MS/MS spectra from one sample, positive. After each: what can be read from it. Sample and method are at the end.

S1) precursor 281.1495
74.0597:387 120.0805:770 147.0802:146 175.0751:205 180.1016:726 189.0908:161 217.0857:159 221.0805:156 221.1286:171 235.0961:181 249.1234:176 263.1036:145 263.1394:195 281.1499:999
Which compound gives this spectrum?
Likely formula C14H20N2O4 ([M+H]+, ion C14H21N2O4+). Likely class: Carboxylic acids and derivatives. Confidence 0.97. Eluted at 210 s.
Assigned peaks: 74.0597: C3H8NO+; 120.0805: C8H10N+; 147.0802: C10H11O+; 175.0751: C11H11O2+; 180.1016: C10H14NO2+; 189.0908: C12H13O2+ loss of C2H8N2O2; 217.0857: C13H13O3+ loss of CH8N2O; 221.0805: C12H13O4+ loss of C2H8N2; 221.1286: C12H17N2O2+ loss of C2H4O2; 235.0961: C13H15O4+ loss of CH6N2; 249.1234: C13H17N2O3+ loss of CH4O; 263.1394: C14H19N2O3+ loss of H2O; 281.1499: precursor
Ranked candidates for C14H20N2O4 [M+H]+: 0.19 COC(=O)C(Cc1ccccc1)NC(=O)C(N)C(C)O (in silico); 0.81 not listed

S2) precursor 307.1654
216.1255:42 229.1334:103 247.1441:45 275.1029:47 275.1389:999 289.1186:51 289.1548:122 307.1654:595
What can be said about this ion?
Likely formula C16H22N2O4 ([M+H]+, ion C16H23N2O4+). Confidence 0.73. Eluted at 211 s.
Assigned peaks: 229.1334: C14H17N2O+ loss of C2H6O3; 247.1441: C14H19N2O2+ loss of C2H4O2; 275.1389: C15H19N2O3+ loss of CH4O; 289.1548: C16H21N2O3+ loss of H2O; 307.1654: precursor

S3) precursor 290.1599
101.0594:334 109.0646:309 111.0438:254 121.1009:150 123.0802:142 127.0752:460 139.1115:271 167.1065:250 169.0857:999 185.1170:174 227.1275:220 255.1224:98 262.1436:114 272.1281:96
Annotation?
Composition C13H24NO6+; not identified further. Confidence 0.99. Eluted at 213 s.
Assigned peaks: 101.0594: C5H9O2+; 109.0646: C7H9O+; 111.0438: C6H7O2+; 121.1009: C9H13+; 123.0802: C8H11O+; 127.0752: C7H11O2+; 139.1115: C9H15O+; 167.1065: C10H15O2+; 169.0857: C9H13O3+; 185.1170: C10H17O3+; 227.1275: C12H19O4+ loss of CH5NO2; 255.1224: C13H19O5+ loss of H2O + NH3

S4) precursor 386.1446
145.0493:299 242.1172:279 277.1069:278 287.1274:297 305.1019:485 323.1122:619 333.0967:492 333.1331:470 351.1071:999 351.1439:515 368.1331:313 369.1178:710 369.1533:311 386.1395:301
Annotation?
Composition C17H24NO9+; not identified further. Confidence 1.00. Eluted at 210 s.
Assigned peaks: 145.0493: C6H9O4+; 242.1172: C15H16NO2+; 277.1069: C15H17O5+; 305.1019: C16H17O6+ loss of CH7NO3; 323.1122: C16H19O7+ loss of CH5NO2; 333.0967: C17H17O7+ loss of 2 H2O + NH3; 351.1071: C17H19O8+ loss of H2O + NH3; 368.1331: C17H22NO8+ loss of H2O; 369.1178: C17H21O9+ loss of NH3; 386.1395: precursor

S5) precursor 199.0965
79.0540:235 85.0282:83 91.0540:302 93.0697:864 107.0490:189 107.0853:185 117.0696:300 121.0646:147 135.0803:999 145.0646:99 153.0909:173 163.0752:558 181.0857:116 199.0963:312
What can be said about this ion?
Composition C10H15O4+; not identified further. Confidence 1.00. Eluted at 213 s.
Assigned peaks: 79.0540: C6H7+; 85.0282: C4H5O2+; 91.0540: C7H7+; 93.0697: C7H9+; 107.0490: C7H7O+ loss of C3H8O3; 107.0853: C8H11+ loss of C2H4O4; 117.0696: C9H9+ loss of CH6O4; 121.0646: C8H9O+ loss of C2H6O3; 135.0803: C9H11O+ loss of CH2O2 + H2O; 145.0646: C10H9O+ loss of 3 H2O; 153.0909: C9H13O2+ loss of CH2O2; 163.0752: C10H11O2+ loss of 2 H2O; 181.0857: C10H13O3+ loss of H2O; 199.0963: precursor

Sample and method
Mass spectrometer: Orbitrap Fusion Lumos
This injection: material: algal extract mixed with marine dissolved organic matter; method: positive mode, MS2, Orbitrap Fusion Lumos
Project: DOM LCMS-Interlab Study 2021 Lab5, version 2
